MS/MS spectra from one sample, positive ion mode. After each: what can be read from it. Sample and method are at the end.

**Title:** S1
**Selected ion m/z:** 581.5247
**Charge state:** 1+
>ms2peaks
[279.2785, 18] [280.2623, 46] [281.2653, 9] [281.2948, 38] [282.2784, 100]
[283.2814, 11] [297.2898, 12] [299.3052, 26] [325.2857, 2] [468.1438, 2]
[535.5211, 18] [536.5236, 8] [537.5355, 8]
Ion C35H69N2O4+; neutral C35H68N2O4, RDBE 3; structure open. Retention 6.4 min.
Peak formulas, by exact mass: 279.2785 = C18H35N2+; 280.2623 = C18H34NO+; 281.2948 = C18H37N2+; 282.2784 = C18H36NO+; 297.2898 = C18H37N2O+; 299.3052 = C18H39N2O+; 535.5211 = C34H67N2O2+ loss of CH2O2; 537.5355 = C34H69N2O2+ loss of CO2

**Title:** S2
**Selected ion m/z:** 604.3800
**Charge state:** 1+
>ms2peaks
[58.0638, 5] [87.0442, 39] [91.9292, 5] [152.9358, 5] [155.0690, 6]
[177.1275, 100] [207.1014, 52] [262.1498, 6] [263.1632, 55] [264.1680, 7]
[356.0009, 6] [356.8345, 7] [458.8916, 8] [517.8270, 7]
[M+NH4]+ of C34H50O8: Cc1cc(CCC(=O)OCCOCCOCCOC(=O)CCc2cc(C)c(O)c(C(C)(C)C)c2)cc(C(C)(C)C)c1O, or an isomer much like it. Likely class: Benzene and substituted derivatives. Retention 6.3 min.
Peak formulas, by exact mass: 87.0442 = C4H7O2+; 177.1275 = C12H17O+; 207.1014 = C12H15O3+; 263.1632 = C16H23O3+
Possible structures for C34H50O8 [M+NH4]+ (probability): 41% Cc1cc(CCC(=O)OCCOCCOCCOC(=O)CCc2cc(C)c(O)c(C(C)(C)C)c2)cc(C(C)(C)C)c1O; 59% none of these

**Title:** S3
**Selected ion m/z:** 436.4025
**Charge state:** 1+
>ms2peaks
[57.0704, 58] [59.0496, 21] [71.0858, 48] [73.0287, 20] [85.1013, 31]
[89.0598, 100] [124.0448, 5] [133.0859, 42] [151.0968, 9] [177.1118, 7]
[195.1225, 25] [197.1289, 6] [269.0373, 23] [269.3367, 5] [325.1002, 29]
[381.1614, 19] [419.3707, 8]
Likely formula C24H50O5 ([M+NH4]+, ion C24H54NO5+). Likely class: Organooxygen compounds. Retention 5.9 min.
Peak formulas, by exact mass: 57.0704 = C4H9+; 59.0496 = C3H7O+; 71.0858 = C5H11+; 73.0287 = C3H5O2+; 85.1013 = C6H13+; 151.0968 = C6H15O4+; 195.1225 = C8H19O5+; 419.3707 = C24H51O5+ loss of NH3
Possible structures for C24H50O5 [M+NH4]+ (probability): 43% 2-[2-[2-(2-hexadecoxyethoxy)ethoxy]ethoxy]ethanol, CCCCCCCCCCCCCCCCOCCOCCOCCOCCO; 57% none of these

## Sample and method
Mass spectrometer: Q Exactive
Study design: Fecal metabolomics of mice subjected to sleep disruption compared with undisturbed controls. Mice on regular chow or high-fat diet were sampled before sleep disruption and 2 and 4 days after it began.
Run type: blank
Study: ONR MouseStudy
